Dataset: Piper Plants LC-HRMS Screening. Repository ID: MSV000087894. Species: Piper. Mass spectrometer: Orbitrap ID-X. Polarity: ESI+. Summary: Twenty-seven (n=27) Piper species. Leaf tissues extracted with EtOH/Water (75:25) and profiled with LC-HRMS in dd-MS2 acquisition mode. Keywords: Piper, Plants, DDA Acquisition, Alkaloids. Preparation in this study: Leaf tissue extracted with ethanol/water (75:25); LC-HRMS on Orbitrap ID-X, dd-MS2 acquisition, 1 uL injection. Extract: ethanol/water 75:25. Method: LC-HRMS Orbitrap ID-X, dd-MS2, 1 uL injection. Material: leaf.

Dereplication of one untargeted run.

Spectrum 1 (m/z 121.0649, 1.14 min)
51.0230 / 4.5% (C4H3+ (loss of C4H6O))
53.0386 / 9.1% (C4H5+ (loss of C4H4O))
65.0386 / 4.0%
77.0385 / 9.4% (C6H5+ (loss of C2H4O))
91.0542 / 46.5% (C7H7+ (loss of CH2O))
93.0699 / 15.0% (C7H9+ (loss of CO))
95.0491 / 100.0% (C6H7O+ (loss of C2H2))
103.0543 / 47.3% (C8H7+ (loss of H2O))
105.0448 / 3.9%
121.0650 / 8.2% (C8H9O+ (precursor))
Annotation?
Ion formula C8H9O+; adduct and structure open. Confidence 1.00.

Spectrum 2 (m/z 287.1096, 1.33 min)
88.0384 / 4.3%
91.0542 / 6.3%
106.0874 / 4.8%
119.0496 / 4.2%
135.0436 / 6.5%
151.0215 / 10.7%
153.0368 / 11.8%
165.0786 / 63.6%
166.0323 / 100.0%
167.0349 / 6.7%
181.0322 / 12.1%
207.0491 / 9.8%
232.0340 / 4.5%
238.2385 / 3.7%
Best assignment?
Not annotated.

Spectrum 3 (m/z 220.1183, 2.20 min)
55.0542 / 4.0% (C4H7+ (loss of C5H11NO5))
55.9344 / 8.0%
57.0698 / 21.9% (C4H9+ (loss of C5H9NO5))
59.0490 / 12.0% (C3H7O+ (loss of C6H11NO4))
67.0540 / 17.9% (C5H7+ (loss of C4H11NO5))
69.0696 / 8.2% (C5H9+ (loss of C4H9NO5))
69.9499 / 4.0%
70.0286 / 20.7% (C3H4NO+ (loss of C6H14O4))
72.0442 / 26.1% (C3H6NO+ (loss of C6H12O4))
72.9370 / 5.4%
73.0283 / 9.8% (C3H5O2+ (loss of C6H13NO3))
83.0489 / 5.8% (C5H7O+ (loss of C4H11NO4))
85.0645 / 18.0% (C5H9O+ (loss of C4H9NO4))
86.0961 / 3.9% (C5H12N+ (loss of C4H6O5))
90.0548 / 100.0% (C3H8NO2+ (loss of C6H10O3))
90.9474 / 5.2%
95.0491 / 9.0% (C6H7O+ (loss of C3H11NO4))
96.0805 / 4.7% (C6H10N+ (loss of C3H8O5))
98.0237 / 12.7% (C4H4NO2+ (loss of C5H14O3))
116.0341 / 11.9% (C4H6NO3+ (loss of C5H12O2))
124.0756 / 27.3% (C7H10NO+ (loss of C2H8O4))
142.0868 / 4.9% (C7H12NO2+ (loss of C2H6O3))
What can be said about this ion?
pantothenic acid, C9H17NO5, [M+H]+, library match (level 2). SMILES CC(C)(CO)C(O)C(=O)NCCC(=O)O A positional isomer or stereoisomer could give the same spectrum.

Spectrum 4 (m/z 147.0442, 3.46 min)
64.9271 / 8.4%
65.0385 / 18.1% (C5H5+ (loss of C4H2O2))
69.9339 / 3.0%
82.0650 / 3.3%
83.0684 / 13.5%
91.0541 / 100.0% (C7H7+ (loss of C2O2))
100.0757 / 2.6%
101.0790 / 13.0%
119.0491 / 27.4% (C8H7O+ (loss of CO))
147.0442 / 2.4% (C9H7O2+ (precursor))
What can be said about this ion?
Ion formula C9H7O2+; adduct and structure open. Possibly formed in the source. Confidence 1.00.

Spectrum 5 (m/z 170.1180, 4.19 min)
55.0177 / 11.8% (C3H3O+ (loss of C6H13NO))
55.0541 / 100.0% (C4H7+ (loss of C5H9NO2))
55.9343 / 8.0%
57.0698 / 17.4%
67.0541 / 12.3% (C5H7+ (loss of C4H9NO2))
69.0333 / 2.7% (C4H5O+ (loss of C5H11NO))
69.0697 / 5.3% (C5H9+ (loss of C4H7NO2))
69.9338 / 8.1%
79.0541 / 34.3% (C6H7+ (loss of C3H9NO2))
81.0697 / 12.7% (C6H9+ (loss of C3H7NO2))
82.0651 / 2.9% (C5H8N+ (loss of C4H8O2))
83.0854 / 18.6% (C6H11+ (loss of C3H5NO2))
86.0599 / 6.2% (C4H8NO+ (loss of C5H8O))
87.9443 / 3.2%
91.0541 / 4.9% (C7H7+ (loss of C2H9NO2))
93.0572 / 3.6%
93.0696 / 5.0% (C7H9+ (loss of C2H7NO2))
97.1010 / 6.8% (C7H13+ (loss of C2H3NO2))
100.1120 / 5.0% (C6H14N+ (loss of C3H2O2))
105.9550 / 6.3%
107.0854 / 8.9% (C8H11+ (loss of CH5NO2))
125.0960 / 3.9% (C8H13O+ (loss of CH3NO))
Annotation?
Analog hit: Azelaic acid | O=C(O)CCCCCCCC(=O)O | [M+H-H2O]+ | delta -0.9840 | +HN -O. That gives C9H16NO2+. Reads as O replaced by NH (such as acid to amide). The link is tentative.

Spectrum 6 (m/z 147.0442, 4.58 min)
64.9271 / 11.9%
65.0385 / 16.5% (C5H5+ (loss of C4H2O2))
83.0683 / 7.8%
91.0541 / 100.0% (C7H7+ (loss of C2O2))
101.0790 / 6.6%
119.0492 / 27.6% (C8H7O+ (loss of CO))
Best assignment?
Ion formula C9H7O2+; adduct and structure open. Possibly formed in the source. Confidence 1.00.

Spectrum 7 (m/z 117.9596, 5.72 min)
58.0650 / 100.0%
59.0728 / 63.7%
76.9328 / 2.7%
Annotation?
No confident match or formula.

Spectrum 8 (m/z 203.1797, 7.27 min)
55.0541 / 17.4% (C4H7+ (loss of C11H16))
55.9344 / 7.3%
57.0697 / 6.1% (C4H9+ (loss of C11H14))
67.0541 / 26.2% (C5H7+ (loss of C10H16))
69.0697 / 19.8% (C5H9+ (loss of C10H14))
71.9420 / 5.3%
79.0543 / 12.1% (C6H7+ (loss of C9H16))
81.0697 / 40.3% (C6H9+ (loss of C9H14))
91.0541 / 17.7% (C7H7+ (loss of C8H16))
93.0697 / 17.9% (C7H9+ (loss of C8H14))
95.0854 / 43.5% (C7H11+ (loss of C8H12))
105.0697 / 100.0% (C8H9+ (loss of C7H14))
107.0855 / 19.9% (C8H11+ (loss of C7H12))
109.1011 / 25.8% (C8H13+ (loss of C7H10))
119.0854 / 57.7% (C9H11+ (loss of C6H12))
121.1011 / 10.1% (C9H13+ (loss of C6H10))
123.1166 / 4.9% (C9H15+ (loss of C6H8))
133.1011 / 39.5% (C10H13+ (loss of C5H10))
135.0442 / 6.9%
145.1012 / 5.4% (C11H13+ (loss of C4H10))
147.1169 / 27.6% (C11H15+ (loss of C4H8))
161.1316 / 5.2% (C12H17+ (loss of C3H6))
Best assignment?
Ion formula C15H23+; adduct and structure open. Confidence 1.00.

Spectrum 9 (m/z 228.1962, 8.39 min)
55.0542 / 57.2% (C4H7+ (loss of C9H19NO2))
55.9343 / 18.8%
57.0698 / 5.3% (C4H9+ (loss of C9H17NO2))
67.0541 / 63.4% (C5H7+ (loss of C8H19NO2))
69.0697 / 16.7% (C5H9+ (loss of C8H17NO2))
72.9370 / 3.8%
79.0541 / 9.4% (C6H7+ (loss of C7H19NO2))
81.0697 / 56.7% (C6H9+ (loss of C7H17NO2))
83.0854 / 18.1% (C6H11+ (loss of C7H15NO2))
85.0646 / 3.3%
90.9475 / 6.6%
91.0541 / 7.2% (C7H7+ (loss of C6H19NO2))
93.0697 / 10.1% (C7H9+ (loss of C6H17NO2))
95.0854 / 100.0% (C7H11+ (loss of C6H15NO2))
97.1011 / 6.0% (C7H13+ (loss of C6H13NO2))
105.0698 / 4.5% (C8H9+ (loss of C5H17NO2))
105.9346 / 3.4%
107.0855 / 4.1% (C8H11+ (loss of C5H15NO2))
109.1011 / 30.2% (C8H13+ (loss of C5H13NO2))
119.0855 / 4.5% (C9H11+ (loss of C4H15NO2))
123.1167 / 3.4%
133.1013 / 4.6% (C10H13+ (loss of C3H13NO2))
What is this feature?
Ion formula C13H26NO2+; adduct and structure open. Confidence 1.00.

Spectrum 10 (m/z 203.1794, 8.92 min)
55.0542 / 29.9% (C4H7+ (loss of C11H16))
55.9343 / 5.8%
57.0699 / 4.7% (C4H9+ (loss of C11H14))
67.0541 / 55.8% (C5H7+ (loss of C10H16))
69.0697 / 28.6% (C5H9+ (loss of C10H14))
79.0541 / 14.7% (C6H7+ (loss of C9H16))
81.0697 / 68.6% (C6H9+ (loss of C9H14))
83.0855 / 5.4% (C6H11+ (loss of C9H12))
91.0541 / 28.0% (C7H7+ (loss of C8H16))
93.0697 / 27.2% (C7H9+ (loss of C8H14))
95.0854 / 76.9% (C7H11+ (loss of C8H12))
105.0697 / 100.0% (C8H9+ (loss of C7H14))
107.0854 / 29.7% (C8H11+ (loss of C7H12))
109.1011 / 68.2% (C8H13+ (loss of C7H10))
119.0856 / 63.2% (C9H11+ (loss of C6H12))
121.1012 / 13.8% (C9H13+ (loss of C6H10))
123.1167 / 9.0% (C9H15+ (loss of C6H8))
133.1012 / 33.2% (C10H13+ (loss of C5H10))
135.1163 / 5.4% (C10H15+ (loss of C5H8))
145.1012 / 7.7% (C11H13+ (loss of C4H10))
147.1169 / 44.2% (C11H15+ (loss of C4H8))
161.1328 / 8.9% (C12H17+ (loss of C3H6))
Best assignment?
Ion formula C15H23+; adduct and structure open. Confidence 1.00.

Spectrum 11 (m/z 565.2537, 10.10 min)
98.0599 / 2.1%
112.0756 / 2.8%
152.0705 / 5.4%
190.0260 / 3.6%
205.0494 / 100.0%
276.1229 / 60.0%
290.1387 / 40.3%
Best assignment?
No confident match or formula.

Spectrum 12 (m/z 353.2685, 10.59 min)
67.0540 / 77.5% (C5H7+)
79.0540 / 35.1% (C6H7+)
81.0696 / 100.0% (C6H9+)
91.0541 / 14.9% (C7H7+)
93.0697 / 52.0% (C7H9+)
95.0853 / 78.9% (C7H11+)
105.0697 / 16.2% (C8H9+)
107.0854 / 38.0% (C8H11+)
109.1010 / 41.5% (C8H13+)
119.0855 / 16.5% (C9H11+)
121.1011 / 39.8% (C9H13+)
123.1167 / 18.1% (C9H15+)
131.0855 / 21.3% (C10H11+)
133.1011 / 17.2% (C10H13+)
135.1168 / 32.2% (C10H15+)
145.1013 / 17.8% (C11H13+)
147.1169 / 11.7% (C11H15+)
149.1326 / 22.7% (C11H17+)
159.1169 / 16.4% (C12H15+ (loss of C9H22O4))
161.1326 / 10.4% (C12H17+ (loss of C9H20O4))
173.1328 / 14.0% (C13H17+ (loss of C8H20O4))
261.2221 / 11.3% (C18H29O+ (loss of C3H8O3))
Best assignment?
Lipid MG 18:3 (C21H36O4, [M+H]+); chains and positions are not fixed. Confidence 0.93.

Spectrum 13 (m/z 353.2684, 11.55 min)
67.0542 / 79.1% (C5H7+)
69.0699 / 10.7% (C5H9+)
79.0542 / 34.6% (C6H7+)
81.0699 / 100.0% (C6H9+)
91.0543 / 15.0% (C7H7+)
93.0699 / 50.6% (C7H9+)
95.0856 / 77.1% (C7H11+)
105.0700 / 14.2% (C8H9+)
107.0856 / 39.8% (C8H11+)
109.1012 / 43.9% (C8H13+)
119.0857 / 15.9% (C9H11+)
121.1013 / 38.5% (C9H13+)
123.1170 / 18.8% (C9H15+)
131.0857 / 20.7% (C10H11+)
133.1014 / 16.0% (C10H13+)
135.1170 / 32.1% (C10H15+)
145.1015 / 16.0% (C11H13+)
147.1171 / 12.1% (C11H15+)
149.1327 / 21.8% (C11H17+)
159.1171 / 14.0% (C12H15+ (loss of C9H22O4))
173.1329 / 13.7% (C13H17+ (loss of C8H20O4))
261.2219 / 12.0% (C18H29O+ (loss of C3H8O3))
What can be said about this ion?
Lipid MG 18:3 (C21H36O4, [M+H]+); chains and positions are not fixed. Confidence 0.93.

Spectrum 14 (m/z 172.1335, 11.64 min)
55.0541 / 21.6% (C4H7+ (loss of C5H11NO2))
57.0334 / 3.1%
57.0698 / 2.9%
59.0491 / 3.5%
65.0384 / 2.0%
67.0541 / 100.0% (C5H7+ (loss of C4H11NO2))
69.0698 / 3.5%
71.0489 / 2.0%
71.9292 / 9.5%
72.9370 / 3.0%
81.0697 / 13.7% (C6H9+ (loss of C3H9NO2))
83.0854 / 4.1% (C6H11+ (loss of C3H7NO2))
89.9398 / 4.9%
91.0541 / 4.1% (C7H7+ (loss of C2H11NO2))
93.0698 / 2.0%
95.0854 / 5.8% (C7H11+ (loss of C2H7NO2))
107.9504 / 7.5%
109.1011 / 18.8% (C8H13+ (loss of CH5NO2))
125.9609 / 2.1%
130.9665 / 2.7%
Identity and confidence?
Ion formula C9H18NO2+; adduct and structure open. Confidence 0.99.

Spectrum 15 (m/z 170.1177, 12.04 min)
55.0177 / 11.6% (C3H3O+ (loss of C6H13NO))
55.0541 / 100.0% (C4H7+ (loss of C5H9NO2))
55.9343 / 10.1%
57.0333 / 3.5%
57.0697 / 15.5% (C4H9+ (loss of C5H7NO2))
67.0541 / 13.1% (C5H7+ (loss of C4H9NO2))
69.0445 / 4.1%
69.0697 / 4.6% (C5H9+ (loss of C4H7NO2))
69.9335 / 3.6%
79.0541 / 37.1% (C6H7+ (loss of C3H9NO2))
81.0697 / 16.1% (C6H9+ (loss of C3H7NO2))
83.0490 / 3.6%
83.0853 / 16.1% (C6H11+ (loss of C3H5NO2))
86.0598 / 7.7% (C4H8NO+ (loss of C5H8O))
91.0541 / 5.8% (C7H7+ (loss of C2H9NO2))
92.0493 / 9.6% (C6H6N+ (loss of C3H10O2))
93.0571 / 13.7% (C6H7N+•)
93.0697 / 8.8% (C7H9+ (loss of C2H7NO2))
97.1010 / 6.9% (C7H13+ (loss of C2H3NO2))
100.1121 / 4.2% (C6H14N+ (loss of C3H2O2))
107.0854 / 9.3% (C8H11+ (loss of CH5NO2))
125.0960 / 4.8% (C8H13O+ (loss of CH3NO))
Best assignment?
Ion formula C9H16NO2+; adduct and structure open. Confidence 0.99.

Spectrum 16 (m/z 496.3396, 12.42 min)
86.0961 / 13.7% (C5H12N+)
104.1067 / 71.0% (C5H14NO+)
124.9997 / 4.9% (C2H6O4P+)
165.0545 / 4.7% (C9H9O3+)
184.0735 / 100.0% (C5H15NO4P+)
313.2750 / 4.1%
Which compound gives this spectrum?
Lipid: LPC 16:0 (C24H50NO7P, [M+H]+). The spectrum gives chain length, not branching or attachment site.

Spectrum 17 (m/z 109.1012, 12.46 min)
53.0385 / 5.0% (C4H5+ (loss of C4H8))
53.9389 / 4.3%
55.0541 / 28.2% (C4H7+ (loss of C4H6))
65.0384 / 11.6% (C5H5+ (loss of C3H8))
67.0540 / 100.0% (C5H7+ (loss of C3H6))
69.0697 / 7.8% (C5H9+ (loss of C3H4))
70.9415 / 32.3%
71.9400 / 4.2%
77.0008 / 2.2%
79.0540 / 25.1% (C6H7+ (loss of C2H6))
80.0620 / 3.5%
81.0696 / 29.8% (C6H9+ (loss of C2H4))
86.0060 / 6.0%
88.9522 / 21.0%
91.0540 / 3.7%
106.9628 / 2.4%
109.1009 / 6.2% (C8H13+ (precursor))
Best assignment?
Ion formula C8H13+; adduct and structure open. Confidence 1.00.

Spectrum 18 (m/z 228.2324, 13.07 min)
55.0542 / 15.3% (C4H7+ (loss of C10H23NO))
55.9344 / 6.6%
57.0699 / 70.0% (C4H9+ (loss of C10H21NO))
60.0444 / 3.6%
67.0541 / 5.2% (C5H7+ (loss of C9H23NO))
69.0698 / 11.7% (C5H9+ (loss of C9H21NO))
71.0490 / 4.5% (C4H7O+ (loss of C10H23N))
71.0854 / 10.0% (C5H11+ (loss of C9H19NO))
74.0599 / 27.7% (C3H8NO+ (loss of C11H22))
81.0698 / 4.7% (C6H9+ (loss of C8H21NO))
83.0855 / 4.7% (C6H11+ (loss of C8H19NO))
86.0600 / 3.4%
88.0756 / 100.0% (C4H10NO+ (loss of C10H20))
95.0854 / 7.1% (C7H11+ (loss of C7H19NO))
100.9567 / 12.9%
101.9646 / 11.8%
102.0913 / 47.2% (C5H12NO+ (loss of C9H18))
116.1070 / 13.9% (C6H14NO+ (loss of C8H16))
118.9674 / 8.4%
119.9751 / 13.7%
130.1228 / 3.9%
228.2327 / 25.6% (C14H30NO+ (precursor))
Identity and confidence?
[M+H]+ of C14H29NO: Tetradecanamide, CCCCCCCCCCCCCC(N)=O, or an isomer much like it. Confidence 0.90.
Possible structures for C14H29NO [M+H]+ (probability): Tetradecanamide, CCCCCCCCCCCCCC(N)=O, p=90% | none of these, p=10%

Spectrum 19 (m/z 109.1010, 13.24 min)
53.0385 / 6.2% (C4H5+ (loss of C4H8))
55.0542 / 23.4% (C4H7+ (loss of C4H6))
65.0385 / 13.1% (C5H5+ (loss of C3H8))
67.0541 / 100.0% (C5H7+ (loss of C3H6))
69.0697 / 5.6% (C5H9+ (loss of C3H4))
70.9416 / 3.4%
79.0541 / 19.9% (C6H7+ (loss of C2H6))
80.0619 / 2.5%
81.0697 / 23.7% (C6H9+ (loss of C2H4))
91.0541 / 2.1%
109.1012 / 5.5% (C8H13+ (precursor))
Identity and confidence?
Ion formula C8H13+; adduct and structure open. Confidence 1.00.

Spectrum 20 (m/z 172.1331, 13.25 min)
55.0546 / 22.8% (C4H7+ (loss of C5H11NO2))
57.0338 / 2.9%
57.0702 / 2.5%
59.0495 / 3.8%
65.0389 / 2.1%
67.0546 / 100.0% (C5H7+ (loss of C4H11NO2))
69.0702 / 3.6%
71.0495 / 2.1%
81.0703 / 13.1% (C6H9+ (loss of C3H9NO2))
83.0860 / 3.3%
91.0548 / 3.5%
93.0705 / 2.2%
95.0861 / 5.8% (C7H11+ (loss of C2H7NO2))
109.1019 / 17.6% (C8H13+ (loss of CH5NO2))
What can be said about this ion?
Ion formula C9H18NO2+; adduct and structure open. Confidence 0.99.

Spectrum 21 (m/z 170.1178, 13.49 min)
55.0181 / 21.6% (C3H3O+ (loss of C6H13NO))
55.0545 / 70.3% (C4H7+ (loss of C5H9NO2))
57.0338 / 21.0% (C3H5O+ (loss of C6H11NO))
57.0701 / 5.0% (C4H9+ (loss of C5H7NO2))
67.0545 / 37.1% (C5H7+ (loss of C4H9NO2))
69.0701 / 7.3% (C5H9+ (loss of C4H7NO2))
77.0390 / 4.1% (C6H5+ (loss of C3H11NO2))
79.0545 / 100.0% (C6H7+ (loss of C3H9NO2))
81.0702 / 38.8% (C6H9+ (loss of C3H7NO2))
83.0495 / 3.9%
83.0859 / 9.5% (C6H11+ (loss of C3H5NO2))
84.0812 / 7.8% (C5H10N+ (loss of C4H6O2))
91.0546 / 33.3% (C7H7+ (loss of C2H9NO2))
93.0703 / 58.2% (C7H9+ (loss of C2H7NO2))
95.0496 / 9.7% (C6H7O+ (loss of C3H9NO))
107.0861 / 20.8% (C8H11+ (loss of CH5NO2))
109.0654 / 9.4% (C7H9O+ (loss of C2H7NO))
110.0970 / 4.7% (C7H12N+ (loss of C2H4O2))
111.0810 / 5.1% (C7H11O+ (loss of C2H5NO))
117.0705 / 6.9% (C9H9+ (loss of 2 H2O + NH3))
125.0969 / 6.5% (C8H13O+ (loss of CH3NO))
135.0813 / 8.1% (C9H11O+ (loss of H2O + NH3))
Annotation?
Ion formula C9H16NO2+; adduct and structure open. Confidence 0.99.

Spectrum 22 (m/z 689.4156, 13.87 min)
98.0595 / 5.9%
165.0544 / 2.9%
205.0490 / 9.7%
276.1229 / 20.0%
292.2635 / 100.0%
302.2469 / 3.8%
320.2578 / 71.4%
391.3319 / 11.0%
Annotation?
No annotation.

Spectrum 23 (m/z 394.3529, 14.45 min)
89.0594 / 100.0%
107.0701 / 2.9%
133.0858 / 33.1%
151.0965 / 5.4% (C6H15O4+)
177.1124 / 3.7%
195.1229 / 14.4% (C8H19O5+ (loss of C13H29N))
Annotation?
Ion C21H48NO5+, likely [M+NH4]+ of C21H44O5; structure open. Confidence 0.97.
Possible structures for C21H44O5 [M+NH4]+ (probability): 2-[2-[2-(2-tridecoxyethoxy)ethoxy]ethoxy]ethanol, CCCCCCCCCCCCCOCCOCCOCCOCCO, p=13% | 2-[2-[2-(2-tridecan-7-yloxyethoxy)ethoxy]ethoxy]ethanol, CCCCCCC(CCCCCC)OCCOCCOCCOCCO, p=6% | CCCCCCCCCCCC(C)OCCOCCOCCOCCO (in silico), p=4% | none of these, p=77%

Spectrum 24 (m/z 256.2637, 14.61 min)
55.0541 / 11.8% (C4H7+)
57.0333 / 2.5%
57.0697 / 63.1% (C4H9+ (loss of C12H25NO))
67.0539 / 3.5% (C5H7+ (loss of C11H27NO))
69.0696 / 10.8% (C5H9+ (loss of C11H25NO))
71.0489 / 3.5% (C4H7O+ (loss of C12H27N))
71.0853 / 12.4% (C5H11+ (loss of C11H23NO))
74.0598 / 28.0% (C3H8NO+ (loss of C13H26))
81.0695 / 3.8% (C6H9+ (loss of C10H25NO))
83.0852 / 6.3% (C6H11+ (loss of C10H23NO))
85.1008 / 3.3% (C6H13+ (loss of C10H21NO))
86.0598 / 4.1% (C4H8NO+ (loss of C12H26))
88.0754 / 100.0% (C4H10NO+ (loss of C12H24))
95.0853 / 4.1% (C7H11+ (loss of C9H23NO))
97.0646 / 2.6% (C6H9O+ (loss of C10H25N))
97.1009 / 3.7% (C7H13+ (loss of C9H21NO))
100.0754 / 5.2% (C5H10NO+ (loss of C11H24))
102.0910 / 58.3% (C5H12NO+ (loss of C11H22))
116.1067 / 18.5% (C6H14NO+ (loss of C10H20))
130.1225 / 6.0% (C7H16NO+ (loss of C9H18))
144.1382 / 2.9%
256.2639 / 49.7% (C16H34NO+ (precursor))
What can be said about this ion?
Putatively Palmitamide (C16H33NO, [M+H]+): CCCCCCCCCCCCCCCC(N)=O Lipid shorthand: FA 16:0 amide. The spectrum does not place double bonds or branches.

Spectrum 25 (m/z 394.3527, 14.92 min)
71.0855 / 2.1%
72.0807 / 3.1%
86.0962 / 15.0%
87.0440 / 2.4%
89.0595 / 100.0%
98.0600 / 2.4%
107.0701 / 3.5%
133.0860 / 34.3%
151.0967 / 6.8% (C6H15O4+)
177.1124 / 3.7%
195.1228 / 14.9% (C8H19O5+ (loss of C13H29N))
Which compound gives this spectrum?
Ion C21H48NO5+, likely [M+NH4]+ of C21H44O5; structure open. Confidence 0.95.
Possible structures for C21H44O5 [M+NH4]+ (probability): 2-[2-[2-(2-tridecoxyethoxy)ethoxy]ethoxy]ethanol, CCCCCCCCCCCCCOCCOCCOCCOCCO, p=13% | 2-[2-[2-(2-tridecan-7-yloxyethoxy)ethoxy]ethoxy]ethanol, CCCCCCC(CCCCCC)OCCOCCOCCOCCO, p=6% | CCCCCCCCCCCC(C)OCCOCCOCCOCCO (in silico), p=4% | none of these, p=77%
